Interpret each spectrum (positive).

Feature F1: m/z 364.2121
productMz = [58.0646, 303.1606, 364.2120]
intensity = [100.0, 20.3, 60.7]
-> Best ion formula, uncertain: C20H30NO5+. Estimated probability 0.66. RT = 5.3 min.
Peak formulas, by exact mass: 364.2120 precursor; 58.0646 C3H8N+

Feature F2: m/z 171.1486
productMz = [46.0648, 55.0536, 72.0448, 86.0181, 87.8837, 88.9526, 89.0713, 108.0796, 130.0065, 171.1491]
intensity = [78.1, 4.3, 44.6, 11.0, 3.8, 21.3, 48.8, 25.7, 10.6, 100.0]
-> Likely formula C9H18N2O ([M+H]+, ion C9H19N2O+). Likely class: Organic carbonic acids and derivatives. Estimated probability 0.94. RT = 6.0 min.
Structure candidates for C9H18N2O [M+H]+, most likely first: 3-Cyclohexyl-1,1-dimethylurea, CN(C)C(=O)NC1CCCCC1 (0.22); other (0.78)
Peak formulas, by exact mass: 171.1491 precursor; 108.0796 C7H10N+ (loss of C2H9NO); 89.0713 C3H9N2O+ (loss of C6H10); 72.0448 C3H6NO+ (loss of C6H13N); 55.0536 C4H7+; 46.0648 C2H8N+

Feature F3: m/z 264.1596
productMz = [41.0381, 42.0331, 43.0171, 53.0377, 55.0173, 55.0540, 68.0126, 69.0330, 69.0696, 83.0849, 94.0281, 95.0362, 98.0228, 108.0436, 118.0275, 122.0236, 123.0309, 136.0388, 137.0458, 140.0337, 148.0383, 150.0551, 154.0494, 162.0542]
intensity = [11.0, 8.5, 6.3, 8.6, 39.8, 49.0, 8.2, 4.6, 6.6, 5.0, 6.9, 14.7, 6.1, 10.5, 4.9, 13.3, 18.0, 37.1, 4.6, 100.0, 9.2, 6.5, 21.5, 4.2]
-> Ion formula C15H22NO3+; adduct and structure open. Estimated probability 0.97. RT = 6.6 min.
Peak formulas, by exact mass: 162.0542 C9H8NO2+; 154.0494 C7H8NO3+; 150.0551 C8H8NO2+; 148.0383 C8H6NO2+; 140.0337 C6H6NO3+; 136.0388 C7H6NO2+; 123.0309 C6H5NO2+•; 122.0236 C6H4NO2+; 118.0275 C7H4NO+; 108.0436 C6H6NO+; 98.0228 C4H4NO2+; 95.0362 C5H5NO+•; 94.0281 C5H4NO+; 83.0849 C6H11+; 69.0696 C5H9+; 69.0330 C4H5O+; 68.0126 C3H2NO+; 55.0540 C4H7+; 55.0173 C3H3O+; 53.0377 C4H5+; 43.0171 C2H3O+; 42.0331 C2H4N+; 41.0381 C3H5+

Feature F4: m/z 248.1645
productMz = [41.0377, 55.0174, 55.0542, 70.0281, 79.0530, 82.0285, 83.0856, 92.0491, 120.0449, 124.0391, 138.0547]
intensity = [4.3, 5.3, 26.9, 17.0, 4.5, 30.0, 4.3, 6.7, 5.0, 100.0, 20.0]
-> Likely formula C15H21NO2 ([M+H]+, ion C15H22NO2+). Estimated probability 0.97. RT = 6.7 min.
Structure candidates for C15H21NO2 [M+H]+, most likely first: CC1CC(C)C2c3c(cc[nH]c3=O)OC(C)C2C1 (0.09); C=CC1CC(C)CC(C)C1c1c(O)cc[nH]c1=O (0.07); C=CC1CC(C)CC(C)C1c1cn(O)ccc1=O (in silico) (0.04); CC1CCC2C(C1)c1c(cc[nH]c1=O)OC2(C)C (0.04); other (0.76)
Peak formulas, by exact mass: 138.0547 C7H8NO2+; 124.0391 C6H6NO2+; 120.0449 C7H6NO+; 92.0491 C6H6N+; 83.0856 C6H11+; 82.0285 C4H4NO+; 79.0530 C6H7+; 70.0281 C3H4NO+; 55.0542 C4H7+; 55.0174 C3H3O+; 41.0377 C3H5+

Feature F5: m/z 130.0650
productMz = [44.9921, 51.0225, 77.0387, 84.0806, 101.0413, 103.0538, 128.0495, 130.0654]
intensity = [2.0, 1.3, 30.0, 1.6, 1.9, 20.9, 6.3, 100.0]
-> Ion formula C9H8N+; adduct and structure open. Estimated probability 1.00. RT = 7.2 min.
Peak formulas, by exact mass: 130.0654 precursor; 103.0538 C8H7+ (loss of HCN); 77.0387 C6H5+ (loss of C3H3N); 51.0225 C4H3+ (loss of C5H5N)

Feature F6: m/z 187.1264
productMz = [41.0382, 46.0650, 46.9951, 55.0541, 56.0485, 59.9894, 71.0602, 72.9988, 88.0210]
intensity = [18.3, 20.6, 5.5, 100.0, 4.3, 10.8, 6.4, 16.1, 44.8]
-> Likely formula C9H18N2S ([M+H]+, ion C9H19N2S+). Estimated probability 0.94. RT = 7.7 min.
Structure candidates for C9H18N2S [M+H]+, most likely first: 3-cyclohexyl-1,1-dimethylthiourea, CN(C)C(=S)NC1CCCCC1 (0.24); other (0.76)
Peak formulas, by exact mass: 88.0210 C3H6NS+ (loss of C6H13N); 71.0602 C3H7N2+; 59.9894 CH2NS+; 56.0485 C3H6N+; 55.0541 C4H7+; 46.9951 CH3S+; 46.0650 C2H8N+; 41.0382 C3H5+

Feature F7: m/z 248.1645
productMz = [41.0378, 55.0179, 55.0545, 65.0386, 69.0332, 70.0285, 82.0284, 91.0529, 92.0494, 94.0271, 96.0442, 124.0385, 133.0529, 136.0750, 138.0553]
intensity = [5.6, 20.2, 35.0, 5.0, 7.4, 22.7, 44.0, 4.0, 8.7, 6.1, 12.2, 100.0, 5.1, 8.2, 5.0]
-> Likely formula C15H21NO2 ([M+H]+, ion C15H22NO2+). Estimated probability 0.98. RT = 7.7 min.
Structure candidates for C15H21NO2 [M+H]+, most likely first: CC1CC(C)C2c3c(cc[nH]c3=O)OC(C)C2C1 (0.09); C=CC1CC(C)CC(C)C1c1c(O)cc[nH]c1=O (0.07); C=CC1CC(C)CC(C)C1c1cn(O)ccc1=O (in silico) (0.04); CC1CCC2C(C1)c1c(cc[nH]c1=O)OC2(C)C (0.04); other (0.76)
Peak formulas, by exact mass: 138.0553 C7H8NO2+; 136.0750 C8H10NO+; 124.0385 C6H6NO2+; 96.0442 C5H6NO+; 92.0494 C6H6N+; 82.0284 C4H4NO+; 70.0285 C3H4NO+; 69.0332 C4H5O+; 65.0386 C5H5+; 55.0545 C4H7+; 55.0179 C3H3O+; 41.0378 C3H5+

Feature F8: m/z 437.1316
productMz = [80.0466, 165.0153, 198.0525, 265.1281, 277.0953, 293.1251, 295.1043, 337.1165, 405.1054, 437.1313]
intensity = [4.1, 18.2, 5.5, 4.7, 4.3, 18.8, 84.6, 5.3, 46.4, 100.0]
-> Likely formula C21H22N2O7 ([M+Na]+, ion C21H22N2NaO7+). Estimated probability 0.94. RT = 7.7 min.
Peak formulas, by exact mass: 437.1313 precursor; 405.1054 C20H18N2NaO6+ (loss of CH4O); 337.1165 C19H17N2O4+; 295.1043 C15H16N2NaO3+; 293.1251 C16H18N2NaO2+; 277.0953 C17H13N2O2+; 198.0525 C10H9NNaO2+; 165.0153 C6H6NaO4+; 80.0466 C3H7NNa+

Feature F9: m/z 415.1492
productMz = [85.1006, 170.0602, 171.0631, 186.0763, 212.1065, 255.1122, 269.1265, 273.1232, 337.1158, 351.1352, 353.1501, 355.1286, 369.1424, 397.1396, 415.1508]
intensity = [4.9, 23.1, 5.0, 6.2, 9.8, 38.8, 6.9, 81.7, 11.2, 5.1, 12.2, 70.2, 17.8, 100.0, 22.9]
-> Likely formula C21H22N2O7 ([M+H]+, ion C21H23N2O7+). Estimated probability 0.89. RT = 7.8 min.
Structure candidates for C21H22N2O7 [M+H]+, most likely first: Penicamedine A, CC(=O)C1(O)C(=O)N2C(C)(C)C3Cc4cccc5c4C4(OC1(O)C2(O)C34)C(=O)N5C (0.18); Speradine C, CN1C(=O)C23OC(=O)C45OC(C)(O)C(O)C(=O)N4C(C)(C)C(Cc4cccc1c42)C35 (0.15); other (0.67)
Peak formulas, by exact mass: 415.1508 precursor; 397.1396 C21H21N2O6+ (loss of H2O); 369.1424 C20H21N2O5+ (loss of CH2O2); 355.1286 C19H19N2O5+ (loss of C2H4O2); 337.1158 C19H17N2O4+ (loss of C2H6O3); 273.1232 C15H17N2O3+; 269.1265 C16H17N2O2+; 255.1122 C15H15N2O2+; 212.1065 C14H14NO+; 186.0763 C8H12NO4+; 170.0602 C11H8NO+; 85.1006 C6H13+

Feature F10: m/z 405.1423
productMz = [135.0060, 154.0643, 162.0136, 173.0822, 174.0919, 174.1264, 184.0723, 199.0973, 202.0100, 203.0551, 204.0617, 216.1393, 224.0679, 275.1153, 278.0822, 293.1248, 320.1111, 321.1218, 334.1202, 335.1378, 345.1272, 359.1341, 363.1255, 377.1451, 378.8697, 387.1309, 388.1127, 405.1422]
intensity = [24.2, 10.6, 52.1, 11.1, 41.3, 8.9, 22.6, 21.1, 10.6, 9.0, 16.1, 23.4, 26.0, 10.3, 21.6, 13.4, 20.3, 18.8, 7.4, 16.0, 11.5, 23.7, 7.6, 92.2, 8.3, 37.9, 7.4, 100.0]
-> Likely formula C21H22N2O5 ([M+Na]+, ion C21H22N2NaO5+). This ion alone may not settle the call. Estimated probability 0.91. RT = 8.0 min.
Peak formulas, by exact mass: 405.1422 precursor; 388.1127 C21H19NNaO5+ (loss of NH3); 387.1309 C21H20N2NaO4+ (loss of H2O); 377.1451 C20H22N2NaO4+ (loss of CO); 359.1341 C20H20N2NaO3+ (loss of CH2O2); 335.1378 C20H19N2O3+ (loss of CH3NaO2); 321.1218 C19H17N2O3+ (loss of C2H5NaO2); 320.1111 C17H17N2NaO3+•; 293.1248 C16H18N2NaO2+; 275.1153 C16H16N2NaO+; 224.0679 C12H11NNaO2+; 204.0617 C9H11NNaO3+; 202.0100 C8H5NNaO4+; 184.0723 C10H11NNaO+; 174.1264 C12H16N+; 173.0822 C11H11NO+•; 154.0643 C11H8N+

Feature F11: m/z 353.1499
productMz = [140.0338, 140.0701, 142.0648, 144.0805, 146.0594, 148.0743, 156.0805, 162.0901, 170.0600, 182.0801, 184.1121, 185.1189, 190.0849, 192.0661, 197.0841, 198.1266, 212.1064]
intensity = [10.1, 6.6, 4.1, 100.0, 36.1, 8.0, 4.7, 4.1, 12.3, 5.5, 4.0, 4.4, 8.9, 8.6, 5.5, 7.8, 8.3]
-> Likely formula C20H20N2O4 ([M+H]+, ion C20H21N2O4+). Estimated probability 0.93. RT = 8.1 min.
Peak formulas, by exact mass: 212.1064 C14H14NO+; 198.1266 C14H16N+; 190.0849 C11H12NO2+; 184.1121 C13H14N+; 182.0801 C9H12NO3+; 170.0600 C11H8NO+; 162.0901 C10H12NO+; 156.0805 C11H10N+; 148.0743 C9H10NO+; 146.0594 C9H8NO+; 144.0805 C10H10N+; 142.0648 C10H8N+; 140.0701 C7H10NO2+; 140.0338 C6H6NO3+

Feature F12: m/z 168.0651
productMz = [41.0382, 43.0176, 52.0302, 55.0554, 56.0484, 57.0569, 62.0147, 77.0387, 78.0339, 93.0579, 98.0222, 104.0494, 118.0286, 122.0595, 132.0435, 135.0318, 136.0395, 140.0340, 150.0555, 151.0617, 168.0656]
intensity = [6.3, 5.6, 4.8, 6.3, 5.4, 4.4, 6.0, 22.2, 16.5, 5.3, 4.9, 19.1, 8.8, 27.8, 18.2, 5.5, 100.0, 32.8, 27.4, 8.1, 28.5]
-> Ion formula C8H10NO3+; adduct and structure open. Estimated probability 0.99. RT = 8.3 min.
Peak formulas, by exact mass: 168.0656 precursor; 140.0340 C6H6NO3+ (loss of C2H4); 136.0395 C7H6NO2+ (loss of CH4O); 132.0435 C8H6NO+ (loss of 2 H2O); 122.0595 C7H8NO+ (loss of CH2O2); 118.0286 C7H4NO+ (loss of CH6O2); 104.0494 C7H6N+ (loss of CH2O2 + H2O); 78.0339 C5H4N+ (loss of C3H6O3); 77.0387 C6H5+ (loss of C2H5NO3); 56.0484 C3H6N+; 43.0176 C2H3O+; 41.0382 C3H5+

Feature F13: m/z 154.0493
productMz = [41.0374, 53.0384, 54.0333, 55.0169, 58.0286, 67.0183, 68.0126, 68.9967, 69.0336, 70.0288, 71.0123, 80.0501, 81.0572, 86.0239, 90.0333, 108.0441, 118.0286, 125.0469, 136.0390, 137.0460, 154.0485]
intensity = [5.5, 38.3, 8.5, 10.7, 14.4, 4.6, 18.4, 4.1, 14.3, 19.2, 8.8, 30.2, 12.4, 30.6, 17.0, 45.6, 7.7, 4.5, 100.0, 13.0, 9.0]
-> Ion formula C7H8NO3+; adduct and structure open. Estimated probability 0.97. RT = 8.3 min.
Peak formulas, by exact mass: 154.0485 precursor; 137.0460 C7H7NO2+•; 136.0390 C7H6NO2+ (loss of H2O); 118.0286 C7H4NO+ (loss of 2 H2O); 108.0441 C6H6NO+ (loss of CH2O2); 90.0333 C6H4N+ (loss of CH2O2 + H2O); 86.0239 C3H4NO2+ (loss of C4H4O); 80.0501 C5H6N+ (loss of C2H2O3); 71.0123 C3H3O2+ (loss of C4H5NO); 70.0288 C3H4NO+ (loss of C4H4O2); 69.0336 C4H5O+ (loss of C3H3NO2); 68.9967 C3HO2+ (loss of C4H7NO); 68.0126 C3H2NO+ (loss of C4H6O2); 67.0183 C4H3O+ (loss of C3H5NO2); 58.0286 C2H4NO+ (loss of C5H4O2); 55.0169 C3H3O+ (loss of C4H5NO2); 54.0333 C3H4N+; 53.0384 C4H5+

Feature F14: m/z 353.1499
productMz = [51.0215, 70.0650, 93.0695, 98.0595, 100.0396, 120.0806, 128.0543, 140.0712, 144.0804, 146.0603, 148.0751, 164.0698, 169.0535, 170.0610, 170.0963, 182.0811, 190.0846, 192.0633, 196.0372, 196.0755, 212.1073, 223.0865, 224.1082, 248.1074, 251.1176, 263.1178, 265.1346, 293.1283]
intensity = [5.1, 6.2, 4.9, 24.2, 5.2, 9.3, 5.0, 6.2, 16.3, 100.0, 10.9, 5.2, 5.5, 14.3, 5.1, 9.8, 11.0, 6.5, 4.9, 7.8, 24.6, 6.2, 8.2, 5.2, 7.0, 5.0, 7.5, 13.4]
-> Likely formula C20H20N2O4 ([M+H]+, ion C20H21N2O4+). Estimated probability 0.92. RT = 8.6 min.
Peak formulas, by exact mass: 293.1283 C18H17N2O2+ (loss of C2H4O2); 263.1178 C17H15N2O+ (loss of C3H6O3); 251.1176 C16H15N2O+; 248.1074 C17H14NO+; 223.0865 C14H11N2O+; 212.1073 C14H14NO+; 196.0755 C13H10NO+; 182.0811 C9H12NO3+; 170.0963 C12H12N+; 164.0698 C9H10NO2+; 148.0751 C9H10NO+; 146.0603 C9H8NO+; 144.0804 C10H10N+; 120.0806 C8H10N+; 100.0396 C4H6NO2+; 98.0595 C5H8NO+; 93.0695 C7H9+; 70.0650 C4H8N+

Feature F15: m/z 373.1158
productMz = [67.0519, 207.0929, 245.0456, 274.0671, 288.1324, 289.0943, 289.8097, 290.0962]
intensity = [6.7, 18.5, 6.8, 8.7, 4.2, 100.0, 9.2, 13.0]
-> Unassigned. RT = 8.7 min

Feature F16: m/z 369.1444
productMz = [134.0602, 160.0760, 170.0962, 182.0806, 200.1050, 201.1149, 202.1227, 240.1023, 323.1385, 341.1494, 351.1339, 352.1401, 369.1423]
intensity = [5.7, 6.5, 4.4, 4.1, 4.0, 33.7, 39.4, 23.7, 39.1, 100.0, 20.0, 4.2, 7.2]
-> Likely formula C20H20N2O5 ([M+H]+, ion C20H21N2O5+). Estimated probability 0.93. RT = 8.8 min.
Peak formulas, by exact mass: 369.1423 precursor; 351.1339 C20H19N2O4+ (loss of H2O); 341.1494 C19H21N2O4+ (loss of CO); 323.1385 C19H19N2O3+ (loss of CH2O2); 202.1227 C13H16NO+; 201.1149 C13H15NO+•; 182.0806 C9H12NO3+; 170.0962 C12H12N+; 160.0760 C10H10NO+; 134.0602 C8H8NO+

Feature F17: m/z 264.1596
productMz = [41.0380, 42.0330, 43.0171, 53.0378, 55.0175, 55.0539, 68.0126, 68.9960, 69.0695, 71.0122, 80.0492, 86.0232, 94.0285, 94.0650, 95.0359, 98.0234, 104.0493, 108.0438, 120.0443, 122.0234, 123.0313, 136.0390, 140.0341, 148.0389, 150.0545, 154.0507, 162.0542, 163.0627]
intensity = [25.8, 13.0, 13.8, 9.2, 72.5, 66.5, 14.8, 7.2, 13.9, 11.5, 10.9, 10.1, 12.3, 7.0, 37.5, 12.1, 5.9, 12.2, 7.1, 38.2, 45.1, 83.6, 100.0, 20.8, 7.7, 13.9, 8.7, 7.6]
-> Likely formula C15H21NO3 ([M+H]+, ion C15H22NO3+). Estimated probability 0.97. RT = 8.9 min.
Structure candidates for C15H21NO3 [M+H]+, most likely first: Pyridoxatin, C=CC1CC(C)CC(C)C1c1c(O)ccn(O)c1=O (0.48); C=C(C)C1CCC(C)CC1c1c(O)ccn(O)c1=O (0.06); CC1CCC2C(C1)c1c(ccn(O)c1=O)OC2(C)C (0.06); other (0.40)
Peak formulas, by exact mass: 162.0542 C9H8NO2+; 150.0545 C8H8NO2+; 148.0389 C8H6NO2+; 140.0341 C6H6NO3+; 136.0390 C7H6NO2+; 123.0313 C6H5NO2+•; 122.0234 C6H4NO2+; 120.0443 C7H6NO+; 108.0438 C6H6NO+; 104.0493 C7H6N+; 98.0234 C4H4NO2+; 95.0359 C5H5NO+•; 94.0650 C6H8N+; 94.0285 C5H4NO+; 86.0232 C3H4NO2+; 80.0492 C5H6N+; 71.0122 C3H3O2+; 69.0695 C5H9+; 68.9960 C3HO2+; 68.0126 C3H2NO+; 55.0539 C4H7+; 55.0175 C3H3O+; 53.0378 C4H5+; 43.0171 C2H3O+; 42.0330 C2H4N+; 41.0380 C3H5+

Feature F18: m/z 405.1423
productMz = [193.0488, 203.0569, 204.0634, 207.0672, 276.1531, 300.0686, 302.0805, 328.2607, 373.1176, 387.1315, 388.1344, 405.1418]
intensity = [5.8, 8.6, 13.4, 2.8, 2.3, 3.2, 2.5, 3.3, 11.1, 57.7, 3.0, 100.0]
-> Likely formula C21H22N2O5 ([M+Na]+, ion C21H22N2NaO5+). Estimated probability 0.91. RT = 8.9 min.
Peak formulas, by exact mass: 405.1418 precursor; 387.1315 C21H20N2NaO4+ (loss of H2O); 302.0805 C19H12NO3+; 204.0634 C9H11NNaO3+; 203.0569 C12H8N2Na+; 193.0488 C10H9O4+

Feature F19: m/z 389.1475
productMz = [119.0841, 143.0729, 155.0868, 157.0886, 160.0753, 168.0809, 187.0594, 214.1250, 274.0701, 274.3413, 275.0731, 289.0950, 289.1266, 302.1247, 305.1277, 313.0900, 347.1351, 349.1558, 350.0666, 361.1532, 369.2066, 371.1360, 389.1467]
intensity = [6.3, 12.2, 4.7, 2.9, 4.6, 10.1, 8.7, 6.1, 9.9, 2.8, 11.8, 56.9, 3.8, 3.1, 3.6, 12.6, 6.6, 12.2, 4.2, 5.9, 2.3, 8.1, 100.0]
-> Ion formula C21H22N2NaO4+; adduct and structure open. This ion alone may not settle the call. Estimated probability 0.96. RT = 9.0 min.
Peak formulas, by exact mass: 389.1467 precursor; 371.1360 C21H20N2NaO3+ (loss of H2O); 347.1351 C19H20N2NaO3+ (loss of C2H2O); 305.1277 C19H17N2O2+ (loss of C2H5NaO2); 274.0701 C15H11N2NaO2+•; 187.0594 C9H10NNaO2+•; 168.0809 C12H10N+; 160.0753 C10H10NO+; 143.0729 C10H9N+•

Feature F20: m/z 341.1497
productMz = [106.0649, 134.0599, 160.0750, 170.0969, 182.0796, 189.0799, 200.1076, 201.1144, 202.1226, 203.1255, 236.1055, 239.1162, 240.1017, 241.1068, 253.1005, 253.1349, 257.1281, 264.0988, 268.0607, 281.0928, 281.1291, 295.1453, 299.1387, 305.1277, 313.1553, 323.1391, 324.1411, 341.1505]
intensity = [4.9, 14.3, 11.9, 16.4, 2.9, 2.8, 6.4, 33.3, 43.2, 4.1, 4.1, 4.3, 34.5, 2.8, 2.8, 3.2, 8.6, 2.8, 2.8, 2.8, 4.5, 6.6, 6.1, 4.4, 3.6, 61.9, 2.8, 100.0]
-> Likely formula C19H20N2O4 ([M+H]+, ion C19H21N2O4+). Estimated probability 0.97. RT = 9.2 min.
Structure candidates for C19H20N2O4 [M+H]+, most likely first: CC(=O)C1=C(O)C2C3C(=O)c4c(N)cccc4CC3C(C)(C)N2C1=O (in silico) (0.22); other (0.78)
Peak formulas, by exact mass: 341.1505 precursor; 323.1391 C19H19N2O3+ (loss of H2O); 305.1277 C19H17N2O2+ (loss of 2 H2O); 299.1387 C17H19N2O3+ (loss of C2H2O); 268.0607 C15H10NO4+ (loss of C4H11N); 257.1281 C15H17N2O2+ (loss of C4H4O2); 240.1017 C15H14NO2+; 239.1162 C15H15N2O+; 236.1055 C16H14NO+; 202.1226 C13H16NO+; 201.1144 C13H15NO+•; 170.0969 C12H12N+; 160.0750 C10H10NO+; 134.0599 C8H8NO+; 106.0649 C7H8N+

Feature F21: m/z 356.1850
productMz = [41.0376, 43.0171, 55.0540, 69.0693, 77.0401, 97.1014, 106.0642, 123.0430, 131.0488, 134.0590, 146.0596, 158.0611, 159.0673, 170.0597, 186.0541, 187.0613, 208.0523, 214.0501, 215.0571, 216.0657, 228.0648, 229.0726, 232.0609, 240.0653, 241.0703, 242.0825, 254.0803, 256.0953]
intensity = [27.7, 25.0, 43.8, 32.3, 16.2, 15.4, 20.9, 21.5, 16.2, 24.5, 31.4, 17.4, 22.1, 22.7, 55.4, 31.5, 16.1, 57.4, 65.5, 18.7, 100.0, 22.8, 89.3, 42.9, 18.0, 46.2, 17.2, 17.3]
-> Ion formula C21H26NO4+; adduct and structure open. Estimated probability 0.98. RT = 9.4 min.
Peak formulas, by exact mass: 256.0953 C15H14NO3+; 254.0803 C15H12NO3+; 240.0653 C14H10NO3+; 229.0726 C13H11NO3+•; 228.0648 C13H10NO3+; 216.0657 C12H10NO3+; 215.0571 C12H9NO3+•; 214.0501 C12H8NO3+; 187.0613 C11H9NO2+•; 186.0541 C11H8NO2+; 170.0597 C11H8NO+; 159.0673 C10H9NO+•; 146.0596 C9H8NO+; 134.0590 C8H8NO+; 131.0488 C9H7O+; 123.0430 C7H7O2+; 106.0642 C7H8N+; 97.1014 C7H13+; 69.0693 C5H9+; 55.0540 C4H7+; 43.0171 C2H3O+; 41.0376 C3H5+

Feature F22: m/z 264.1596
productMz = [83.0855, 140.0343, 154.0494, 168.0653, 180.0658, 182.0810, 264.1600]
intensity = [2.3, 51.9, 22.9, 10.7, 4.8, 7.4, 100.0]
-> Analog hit: 2-hydroxy-6,6a,8,10-tetramethyl-6,7,8,9,10,10a-hexahydroisochromeno[4,3-c]pyridin-1-one | CC1CC(C)C2c3c(ccn(O)c3=O)OC(C)C2(C)C1 | [M+H]+ | delta -14.0157 | -CH2. Likely C15H21NO3, observed as [M+H]+. Probably one CH2 fewer (demethylated form or lower homolog); the site is not known. The scaffold is a hypothesis. RT = 9.5 min.
Peak formulas, by exact mass: 264.1600 precursor; 182.0810 C9H12NO3+ (loss of C6H10); 180.0658 C9H10NO3+ (loss of C6H12); 168.0653 C8H10NO3+ (loss of C7H12); 154.0494 C7H8NO3+; 140.0343 C6H6NO3+

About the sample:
Organism or sample type: Aspergillus section Flavi
Mass spectrometer: Agilent Quadrupole Time-of-Flight LC/MS
Material: agar culture plugs
Extract: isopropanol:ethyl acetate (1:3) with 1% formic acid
Medium: Czapek yeast agar (CYA)
Time: 7 days
Project: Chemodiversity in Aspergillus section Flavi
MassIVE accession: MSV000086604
